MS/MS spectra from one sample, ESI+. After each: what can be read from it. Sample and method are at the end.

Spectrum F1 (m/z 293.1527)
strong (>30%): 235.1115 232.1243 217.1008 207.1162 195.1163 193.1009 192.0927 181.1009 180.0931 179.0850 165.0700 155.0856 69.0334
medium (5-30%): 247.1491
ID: Ion formula probably C20H21O2+. May be an in-source fragment. Confidence 0.67. Eluted at 905 s.
Annotated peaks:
69.0334 C4H5O+
155.0856 C12H11+ loss of C8H10O2
165.0700 C13H9+ loss of C7H12O2
179.0850 C14H11+ loss of C6H10O2
180.0931 C14H12+•
181.1009 C14H13+ loss of C6H8O2
192.0927 C15H12+•
193.1009 C15H13+ loss of C5H8O2
195.1163 C15H15+ loss of C5H6O2
207.1162 C16H15+ loss of C4H6O2
217.1008 C17H13+ loss of C3H8O2
232.1243 C18H16+•
235.1115 C17H15O+ loss of C3H6O
247.1491 C19H19+ loss of CH2O2

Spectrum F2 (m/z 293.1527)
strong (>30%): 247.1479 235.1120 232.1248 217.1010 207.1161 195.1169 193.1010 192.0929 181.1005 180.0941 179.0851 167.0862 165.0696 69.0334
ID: Ion formula probably C20H21O2+. Confidence 0.67. Eluted at 907 s.
Annotated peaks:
69.0334 C4H5O+
165.0696 C13H9+ loss of C7H12O2
167.0862 C13H11+ loss of C7H10O2
179.0851 C14H11+ loss of C6H10O2
180.0941 C14H12+•
181.1005 C14H13+ loss of C6H8O2
192.0929 C15H12+•
193.1010 C15H13+ loss of C5H8O2
195.1169 C15H15+ loss of C5H6O2
207.1161 C16H15+ loss of C4H6O2
217.1010 C17H13+ loss of C3H8O2
232.1248 C18H16+•
235.1120 C17H15O+ loss of C3H6O
247.1479 C19H19+ loss of CH2O2

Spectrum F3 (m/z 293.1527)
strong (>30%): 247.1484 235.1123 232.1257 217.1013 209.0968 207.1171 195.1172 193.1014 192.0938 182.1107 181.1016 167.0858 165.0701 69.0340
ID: Ion formula probably C20H21O2+. Confidence 0.67. Eluted at 924 s.
Annotated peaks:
69.0340 C4H5O+
165.0701 C13H9+ loss of C7H12O2
167.0858 C13H11+ loss of C7H10O2
181.1016 C14H13+ loss of C6H8O2
192.0938 C15H12+•
193.1014 C15H13+ loss of C5H8O2
195.1172 C15H15+ loss of C5H6O2
207.1171 C16H15+ loss of C4H6O2
209.0968 C15H13O+ loss of C5H8O
217.1013 C17H13+ loss of C3H8O2
232.1257 C18H16+•
235.1123 C17H15O+ loss of C3H6O
247.1484 C19H19+ loss of CH2O2

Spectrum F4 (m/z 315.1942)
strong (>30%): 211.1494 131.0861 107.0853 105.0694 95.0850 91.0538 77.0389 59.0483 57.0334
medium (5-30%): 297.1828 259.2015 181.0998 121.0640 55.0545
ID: The ion is C20H27O3+. Confidence 0.97. Eluted at 896 s.
Annotated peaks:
55.0545 C4H7+
57.0334 C3H5O+
59.0483 C3H7O+
77.0389 C6H5+
91.0538 C7H7+
95.0850 C7H11+
105.0694 C8H9+
107.0853 C8H11+
121.0640 C8H9O+ loss of C12H18O2
131.0861 C10H11+ loss of C10H16O3

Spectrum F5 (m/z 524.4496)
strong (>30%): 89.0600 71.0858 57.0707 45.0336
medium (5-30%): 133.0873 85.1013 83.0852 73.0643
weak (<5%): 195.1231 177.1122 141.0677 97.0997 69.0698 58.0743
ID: Likely formula C28H58O7 ([M+NH4]+, ion C28H62NO7+). Confidence 0.91. Eluted at 896 s.
Annotated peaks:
45.0336 C2H5O+
57.0707 C4H9+
71.0858 C5H11+
73.0643 C4H9O+
83.0852 C6H11+
85.1013 C6H13+
Chance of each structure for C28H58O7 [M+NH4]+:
CCCCCCCCCCCCCCCCOCCOCCOCCOCCOCCOCCO 47%
something else 53%

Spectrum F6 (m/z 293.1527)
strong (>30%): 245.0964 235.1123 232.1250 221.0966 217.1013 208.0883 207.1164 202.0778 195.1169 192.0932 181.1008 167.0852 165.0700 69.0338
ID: Ion formula probably C20H21O2+. Confidence 0.67. Eluted at 909 s.
Annotated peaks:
69.0338 C4H5O+
165.0700 C13H9+ loss of C7H12O2
167.0852 C13H11+ loss of C7H10O2
181.1008 C14H13+ loss of C6H8O2
192.0932 C15H12+•
195.1169 C15H15+ loss of C5H6O2
202.0778 C16H10+•
207.1164 C16H15+ loss of C4H6O2
208.0883 C15H12O+•
217.1013 C17H13+ loss of C3H8O2
221.0966 C16H13O+ loss of C4H8O
232.1250 C18H16+•
235.1123 C17H15O+ loss of C3H6O
245.0964 C18H13O+ loss of C2H8O

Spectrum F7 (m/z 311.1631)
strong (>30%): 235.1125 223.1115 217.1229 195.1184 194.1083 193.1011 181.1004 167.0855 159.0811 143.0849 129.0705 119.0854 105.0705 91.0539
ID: Ion formula probably C20H23O3+. May be an in-source fragment. Confidence 0.90. Eluted at 906 s.
Annotated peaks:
91.0539 C7H7+
105.0705 C8H9+
119.0854 C9H11+ loss of C11H12O3
129.0705 C10H9+ loss of C10H14O3
143.0849 C11H11+ loss of C9H12O3
159.0811 C11H11O+ loss of C9H12O2
167.0855 C13H11+ loss of C7H12O3
181.1004 C14H13+ loss of C6H10O3
193.1011 C15H13+ loss of C5H10O3
194.1083 C15H14+•
217.1229 C14H17O2+ loss of C6H6O
223.1115 C16H15O+ loss of C4H8O2
235.1125 C17H15O+ loss of C3H8O2

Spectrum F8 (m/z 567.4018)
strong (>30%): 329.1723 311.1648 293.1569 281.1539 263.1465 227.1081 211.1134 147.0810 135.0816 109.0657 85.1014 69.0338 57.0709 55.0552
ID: The ion is C36H55O5+. Confidence 0.95. Eluted at 924 s.
Annotated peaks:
55.0552 C4H7+
57.0709 C4H9+
69.0338 C4H5O+
85.1014 C6H13+
109.0657 C7H9O+
147.0810 C10H11O+
281.1539 C19H21O2+
311.1648 C20H23O3+

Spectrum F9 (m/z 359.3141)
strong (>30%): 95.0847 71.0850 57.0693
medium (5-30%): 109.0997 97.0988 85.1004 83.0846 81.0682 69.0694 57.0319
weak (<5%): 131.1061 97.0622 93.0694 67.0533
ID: The ion is C21H43O4+. Another ion of the same compound would help confirm this. Confidence 0.93. Eluted at 890 s.
Annotated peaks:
57.0693 C4H9+
67.0533 C5H7+
69.0694 C5H9+
71.0850 C5H11+
83.0846 C6H11+
85.1004 C6H13+
95.0847 C7H11+
131.1061 C7H15O2+

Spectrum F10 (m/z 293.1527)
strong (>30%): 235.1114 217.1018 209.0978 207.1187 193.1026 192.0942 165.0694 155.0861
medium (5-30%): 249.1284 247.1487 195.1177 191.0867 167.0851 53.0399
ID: Ion formula probably C20H21O2+. Confidence 0.67. Eluted at 923 s.
Annotated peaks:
155.0861 C12H11+ loss of C8H10O2
165.0694 C13H9+ loss of C7H12O2
167.0851 C13H11+ loss of C7H10O2
192.0942 C15H12+•
195.1177 C15H15+ loss of C5H6O2
217.1018 C17H13+ loss of C3H8O2
235.1114 C17H15O+ loss of C3H6O
247.1487 C19H19+ loss of CH2O2
249.1284 C18H17O+ loss of C2H4O

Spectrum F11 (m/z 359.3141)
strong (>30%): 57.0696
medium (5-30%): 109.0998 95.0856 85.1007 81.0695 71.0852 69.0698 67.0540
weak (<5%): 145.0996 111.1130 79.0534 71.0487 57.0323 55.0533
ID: Likely formula C21H42O4 ([M+H]+, ion C21H43O4+). Class: Glycerolipids. Confidence 0.95. Eluted at 886 s.
Annotated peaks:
57.0696 C4H9+
67.0540 C5H7+
69.0698 C5H9+
71.0852 C5H11+
81.0695 C6H9+
85.1007 C6H13+
95.0856 C7H11+

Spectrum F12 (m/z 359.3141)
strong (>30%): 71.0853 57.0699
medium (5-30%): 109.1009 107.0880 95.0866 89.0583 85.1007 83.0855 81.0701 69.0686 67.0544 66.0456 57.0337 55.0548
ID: Lipid MG 18:0 (C21H42O4, [M+H]+), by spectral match. The spectrum gives chain length, not branching or attachment site. Belongs to monoacylglycerol. Eluted at 886 s.
Annotated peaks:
55.0548 C4H7+
57.0337 C3H5O+
57.0699 C4H9+
67.0544 C5H7+
71.0853 C5H11+
81.0701 C6H9+
83.0855 C6H11+
85.1007 C6H13+
109.1009 C8H13+

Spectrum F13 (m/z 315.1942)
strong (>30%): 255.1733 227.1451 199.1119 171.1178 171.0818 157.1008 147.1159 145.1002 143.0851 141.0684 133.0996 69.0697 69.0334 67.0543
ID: The ion is C20H27O3+. Confidence 0.97. Eluted at 895 s.
Annotated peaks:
67.0543 C5H7+
69.0334 C4H5O+
69.0697 C5H9+
143.0851 C11H11+ loss of C9H16O3
147.1159 C11H15+ loss of C9H12O3
157.1008 C12H13+ loss of C8H14O3
171.1178 C13H15+ loss of C7H12O3
199.1119 C14H15O+ loss of C6H12O2
255.1733 C18H23O+ loss of C2H4O2

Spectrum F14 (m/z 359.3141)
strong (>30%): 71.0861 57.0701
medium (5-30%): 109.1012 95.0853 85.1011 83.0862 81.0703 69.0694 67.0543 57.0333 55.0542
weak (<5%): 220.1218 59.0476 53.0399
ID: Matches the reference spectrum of MG 18:0: C21H42O4, ion [M+H]+. The spectrum gives chain length, not branching or attachment site. Class: monoacylglycerol. Eluted at 889 s.
Annotated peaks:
55.0542 C4H7+
57.0333 C3H5O+
57.0701 C4H9+
67.0543 C5H7+
69.0694 C5H9+
71.0861 C5H11+
81.0703 C6H9+
83.0862 C6H11+
85.1011 C6H13+
95.0853 C7H11+
109.1012 C8H13+

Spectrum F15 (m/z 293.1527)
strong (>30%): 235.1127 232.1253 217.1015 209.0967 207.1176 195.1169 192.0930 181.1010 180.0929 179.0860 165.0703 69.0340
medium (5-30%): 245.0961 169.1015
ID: Ion formula probably C20H21O2+. Confidence 0.67. Eluted at 926 s.
Annotated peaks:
69.0340 C4H5O+
165.0703 C13H9+ loss of C7H12O2
169.1015 C13H13+ loss of C7H8O2
179.0860 C14H11+ loss of C6H10O2
180.0929 C14H12+•
181.1010 C14H13+ loss of C6H8O2
192.0930 C15H12+•
195.1169 C15H15+ loss of C5H6O2
207.1176 C16H15+ loss of C4H6O2
209.0967 C15H13O+ loss of C5H8O
217.1015 C17H13+ loss of C3H8O2
232.1253 C18H16+•
235.1127 C17H15O+ loss of C3H6O
245.0961 C18H13O+ loss of C2H8O

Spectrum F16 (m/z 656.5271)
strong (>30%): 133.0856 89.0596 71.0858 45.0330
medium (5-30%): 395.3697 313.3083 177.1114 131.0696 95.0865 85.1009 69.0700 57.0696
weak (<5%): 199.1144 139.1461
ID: Level 3: related to the [M+NH4]+ ion of Polidocanol, CCCCCCCCCCCCOCCOCCOCCOCCOCCOCCOCCOCCOCCO, with +C4H8 (+56.0626 Da). So [M+NH4]+ of C34H70O10. Likely change: C4H8 more (longer chain). The formula is firmer than the structure. Eluted at 886 s.
Annotated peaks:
45.0330 C2H5O+
57.0696 C4H9+
69.0700 C5H9+
71.0858 C5H11+
85.1009 C6H13+
131.0696 C6H11O3+

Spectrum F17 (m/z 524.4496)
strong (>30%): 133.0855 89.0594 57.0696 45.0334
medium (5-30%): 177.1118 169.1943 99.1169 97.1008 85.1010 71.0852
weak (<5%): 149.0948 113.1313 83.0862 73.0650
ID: Likely formula C28H58O7 ([M+NH4]+, ion C28H62NO7+). Confidence 0.91. Eluted at 898 s.
Annotated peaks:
45.0334 C2H5O+
57.0696 C4H9+
71.0852 C5H11+
83.0862 C6H11+
85.1010 C6H13+
97.1008 C7H13+
99.1169 C7H15+
169.1943 C12H25+
Chance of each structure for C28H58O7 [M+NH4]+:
CCCCCCCCCCCCCCCCOCCOCCOCCOCCOCCOCCO 47%
something else 53%

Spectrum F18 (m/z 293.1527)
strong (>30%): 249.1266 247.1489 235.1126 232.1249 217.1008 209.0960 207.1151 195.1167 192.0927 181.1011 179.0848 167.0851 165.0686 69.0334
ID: Ion formula probably C20H21O2+. Confidence 0.67. Eluted at 930 s.
Annotated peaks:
69.0334 C4H5O+
167.0851 C13H11+ loss of C7H10O2
179.0848 C14H11+ loss of C6H10O2
181.1011 C14H13+ loss of C6H8O2
192.0927 C15H12+•
195.1167 C15H15+ loss of C5H6O2
209.0960 C15H13O+ loss of C5H8O
217.1008 C17H13+ loss of C3H8O2
232.1249 C18H16+•
235.1126 C17H15O+ loss of C3H6O
247.1489 C19H19+ loss of CH2O2
249.1266 C18H17O+ loss of C2H4O

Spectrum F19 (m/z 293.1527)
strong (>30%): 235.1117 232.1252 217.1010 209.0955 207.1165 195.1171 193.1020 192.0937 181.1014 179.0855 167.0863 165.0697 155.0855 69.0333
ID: Ion formula probably C20H21O2+. Confidence 0.67. Eluted at 929 s.
Annotated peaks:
69.0333 C4H5O+
155.0855 C12H11+ loss of C8H10O2
165.0697 C13H9+ loss of C7H12O2
167.0863 C13H11+ loss of C7H10O2
179.0855 C14H11+ loss of C6H10O2
181.1014 C14H13+ loss of C6H8O2
192.0937 C15H12+•
193.1020 C15H13+ loss of C5H8O2
195.1171 C15H15+ loss of C5H6O2
207.1165 C16H15+ loss of C4H6O2
209.0955 C15H13O+ loss of C5H8O
217.1010 C17H13+ loss of C3H8O2
232.1252 C18H16+•
235.1117 C17H15O+ loss of C3H6O

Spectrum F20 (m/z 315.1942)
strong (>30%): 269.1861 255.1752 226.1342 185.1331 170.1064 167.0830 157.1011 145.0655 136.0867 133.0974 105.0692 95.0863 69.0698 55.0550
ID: The ion is C20H27O3+. Confidence 0.99. Eluted at 894 s.
Annotated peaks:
55.0550 C4H7+
69.0698 C5H9+
95.0863 C7H11+
105.0692 C8H9+
145.0655 C10H9O+ loss of C10H18O2
157.1011 C12H13+ loss of C8H14O3
185.1331 C14H17+ loss of C6H10O3
255.1752 C18H23O+ loss of C2H4O2

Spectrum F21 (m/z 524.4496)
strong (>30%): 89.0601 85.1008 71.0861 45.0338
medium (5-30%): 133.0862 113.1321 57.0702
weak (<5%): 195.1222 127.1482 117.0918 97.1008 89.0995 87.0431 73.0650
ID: Likely formula C28H58O7 ([M+NH4]+, ion C28H62NO7+). Confidence 0.91. Eluted at 898 s.
Annotated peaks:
45.0338 C2H5O+
57.0702 C4H9+
71.0861 C5H11+
85.1008 C6H13+
97.1008 C7H13+
113.1321 C8H17+
Chance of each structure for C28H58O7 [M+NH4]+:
CCCCCCCCCCCCCCCCOCCOCCOCCOCCOCCOCCO 47%
something else 53%

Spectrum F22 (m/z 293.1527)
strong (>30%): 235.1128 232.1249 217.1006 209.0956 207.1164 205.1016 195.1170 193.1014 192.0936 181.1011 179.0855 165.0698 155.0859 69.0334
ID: Ion formula probably C20H21O2+. Confidence 0.67. Eluted at 925 s.
Annotated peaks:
69.0334 C4H5O+
155.0859 C12H11+ loss of C8H10O2
165.0698 C13H9+ loss of C7H12O2
179.0855 C14H11+ loss of C6H10O2
181.1011 C14H13+ loss of C6H8O2
192.0936 C15H12+•
193.1014 C15H13+ loss of C5H8O2
195.1170 C15H15+ loss of C5H6O2
205.1016 C16H13+ loss of C4H8O2
207.1164 C16H15+ loss of C4H6O2
209.0956 C15H13O+ loss of C5H8O
217.1006 C17H13+ loss of C3H8O2
232.1249 C18H16+•
235.1128 C17H15O+ loss of C3H6O

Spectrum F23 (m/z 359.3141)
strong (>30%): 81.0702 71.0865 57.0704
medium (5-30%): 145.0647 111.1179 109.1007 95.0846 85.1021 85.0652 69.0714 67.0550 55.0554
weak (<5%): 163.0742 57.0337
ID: The ion is C21H43O4+. Another ion of the same compound would help confirm this. Confidence 0.92. Eluted at 891 s.
Annotated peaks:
57.0337 C3H5O+
57.0704 C4H9+
67.0550 C5H7+
71.0865 C5H11+
81.0702 C6H9+
85.0652 C5H9O+
85.1021 C6H13+
95.0846 C7H11+
109.1007 C8H13+
111.1179 C8H15+

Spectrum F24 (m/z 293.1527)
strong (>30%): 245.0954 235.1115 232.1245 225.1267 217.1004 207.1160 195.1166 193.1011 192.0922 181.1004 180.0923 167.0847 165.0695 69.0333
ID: Ion formula probably C20H21O2+. Confidence 0.67. Eluted at 927 s.
Annotated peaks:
69.0333 C4H5O+
165.0695 C13H9+ loss of C7H12O2
167.0847 C13H11+ loss of C7H10O2
181.1004 C14H13+ loss of C6H8O2
193.1011 C15H13+ loss of C5H8O2
195.1166 C15H15+ loss of C5H6O2
207.1160 C16H15+ loss of C4H6O2
217.1004 C17H13+ loss of C3H8O2
225.1267 C16H17O+ loss of C4H4O
232.1245 C18H16+•
235.1115 C17H15O+ loss of C3H6O
245.0954 C18H13O+ loss of C2H8O

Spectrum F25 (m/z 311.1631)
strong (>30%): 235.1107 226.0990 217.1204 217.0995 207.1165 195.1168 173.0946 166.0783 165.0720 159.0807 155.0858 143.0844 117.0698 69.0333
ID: The ion is C20H23O3+. Confidence 0.94. Eluted at 908 s.
Annotated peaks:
69.0333 C4H5O+
117.0698 C9H9+ loss of C11H14O3
155.0858 C12H11+ loss of C8H12O3
159.0807 C11H11O+ loss of C9H12O2
166.0783 C13H10+•
195.1168 C15H15+ loss of C5H8O3
207.1165 C16H15+ loss of C4H8O3
226.0990 C15H14O2+•

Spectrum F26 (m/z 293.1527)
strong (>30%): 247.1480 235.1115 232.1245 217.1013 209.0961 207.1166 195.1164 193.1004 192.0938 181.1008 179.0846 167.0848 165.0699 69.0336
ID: Ion formula probably C20H21O2+. May be an in-source fragment. Confidence 0.67. Eluted at 904 s.
Annotated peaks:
69.0336 C4H5O+
165.0699 C13H9+ loss of C7H12O2
167.0848 C13H11+ loss of C7H10O2
181.1008 C14H13+ loss of C6H8O2
192.0938 C15H12+•
193.1004 C15H13+ loss of C5H8O2
195.1164 C15H15+ loss of C5H6O2
207.1166 C16H15+ loss of C4H6O2
209.0961 C15H13O+ loss of C5H8O
217.1013 C17H13+ loss of C3H8O2
232.1245 C18H16+•
235.1115 C17H15O+ loss of C3H6O
247.1480 C19H19+ loss of CH2O2

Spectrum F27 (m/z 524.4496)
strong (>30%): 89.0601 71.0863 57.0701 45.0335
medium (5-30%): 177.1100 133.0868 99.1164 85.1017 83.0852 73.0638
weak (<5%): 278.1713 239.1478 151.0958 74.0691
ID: Likely formula C28H58O7 ([M+NH4]+, ion C28H62NO7+). Confidence 0.90. Eluted at 897 s.
Annotated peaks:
45.0335 C2H5O+
57.0701 C4H9+
71.0863 C5H11+
83.0852 C6H11+
85.1017 C6H13+
99.1164 C7H15+
Chance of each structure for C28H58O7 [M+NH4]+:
CCCCCCCCCCCCCCCCOCCOCCOCCOCCOCCOCCO 47%
something else 53%

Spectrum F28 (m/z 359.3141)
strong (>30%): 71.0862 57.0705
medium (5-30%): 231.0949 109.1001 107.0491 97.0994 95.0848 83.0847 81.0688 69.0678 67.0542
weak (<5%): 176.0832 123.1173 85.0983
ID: Lipid MG 18:0 (C21H42O4, [M+H]+); chains and positions are not fixed. Confidence 0.91. Eluted at 892 s.
Annotated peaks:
57.0705 C4H9+
67.0542 C5H7+
71.0862 C5H11+
83.0847 C6H11+
95.0848 C7H11+
107.0491 C7H7O+

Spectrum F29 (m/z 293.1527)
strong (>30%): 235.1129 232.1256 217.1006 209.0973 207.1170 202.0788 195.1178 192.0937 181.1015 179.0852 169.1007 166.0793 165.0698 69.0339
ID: Ion formula probably C20H21O2+. Confidence 0.67. Eluted at 910 s.
Annotated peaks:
69.0339 C4H5O+
165.0698 C13H9+ loss of C7H12O2
169.1007 C13H13+ loss of C7H8O2
179.0852 C14H11+ loss of C6H10O2
181.1015 C14H13+ loss of C6H8O2
192.0937 C15H12+•
195.1178 C15H15+ loss of C5H6O2
202.0788 C16H10+•
207.1170 C16H15+ loss of C4H6O2
217.1006 C17H13+ loss of C3H8O2
232.1256 C18H16+•
235.1129 C17H15O+ loss of C3H6O

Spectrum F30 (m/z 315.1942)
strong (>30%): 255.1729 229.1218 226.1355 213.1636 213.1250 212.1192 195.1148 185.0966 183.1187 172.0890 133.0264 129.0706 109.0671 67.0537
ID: The ion is C20H27O3+. Confidence 0.99. Eluted at 897 s.
Annotated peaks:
67.0537 C5H7+
129.0706 C10H9+ loss of C10H18O3
172.0890 C12H12O+•
185.0966 C13H13O+ loss of C7H14O2
212.1192 C15H16O+•
213.1636 C16H21+ loss of C4H6O3
226.1355 C16H18O+•
229.1218 C15H17O2+ loss of C5H10O
Chance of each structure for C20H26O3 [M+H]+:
Gestadienol, CC(=O)C1(O)CCC2C3C=CC4=CC(=O)CCC4C3CCC21C 13%
something else 87%

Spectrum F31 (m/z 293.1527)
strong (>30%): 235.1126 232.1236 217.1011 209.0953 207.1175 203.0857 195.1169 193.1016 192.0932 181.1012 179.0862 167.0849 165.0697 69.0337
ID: Ion formula probably C20H21O2+. May be an in-source fragment. Confidence 0.67. Eluted at 903 s.
Annotated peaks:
69.0337 C4H5O+
165.0697 C13H9+ loss of C7H12O2
167.0849 C13H11+ loss of C7H10O2
179.0862 C14H11+ loss of C6H10O2
181.1012 C14H13+ loss of C6H8O2
192.0932 C15H12+•
193.1016 C15H13+ loss of C5H8O2
195.1169 C15H15+ loss of C5H6O2
203.0857 C16H11+ loss of C4H10O2
207.1175 C16H15+ loss of C4H6O2
209.0953 C15H13O+ loss of C5H8O
217.1011 C17H13+ loss of C3H8O2
235.1126 C17H15O+ loss of C3H6O

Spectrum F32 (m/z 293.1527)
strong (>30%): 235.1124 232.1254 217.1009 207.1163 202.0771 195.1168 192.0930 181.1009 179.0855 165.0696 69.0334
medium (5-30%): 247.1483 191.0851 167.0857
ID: Ion formula probably C20H21O2+. May be an in-source fragment. Confidence 0.67. Eluted at 906 s.
Annotated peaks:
69.0334 C4H5O+
165.0696 C13H9+ loss of C7H12O2
167.0857 C13H11+ loss of C7H10O2
179.0855 C14H11+ loss of C6H10O2
181.1009 C14H13+ loss of C6H8O2
191.0851 C15H11+ loss of C5H10O2
192.0930 C15H12+•
195.1168 C15H15+ loss of C5H6O2
202.0771 C16H10+•
207.1163 C16H15+ loss of C4H6O2
217.1009 C17H13+ loss of C3H8O2
232.1254 C18H16+•
235.1124 C17H15O+ loss of C3H6O
247.1483 C19H19+ loss of CH2O2

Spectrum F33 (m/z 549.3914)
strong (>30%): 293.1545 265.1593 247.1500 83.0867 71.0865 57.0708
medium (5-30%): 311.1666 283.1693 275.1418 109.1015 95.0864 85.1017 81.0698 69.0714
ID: The ion is C36H53O4+. Another ion of the same compound would help confirm this. Confidence 0.92. Eluted at 923 s.
Annotated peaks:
57.0708 C4H9+
71.0865 C5H11+
81.0698 C6H9+
85.1017 C6H13+
95.0864 C7H11+
109.1015 C8H13+
265.1593 C19H21O+
283.1693 C19H23O2+
293.1545 C20H21O2+

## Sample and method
Source: Sandwithia guyanensis
MS platform: 6520 Quadrupole Time-of-Flight LC/MS
Preparation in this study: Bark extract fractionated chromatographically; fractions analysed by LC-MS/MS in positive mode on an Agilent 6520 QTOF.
This injection: material: bark; fraction: F14
Study: Sandwithia guyanensis extract and fractions
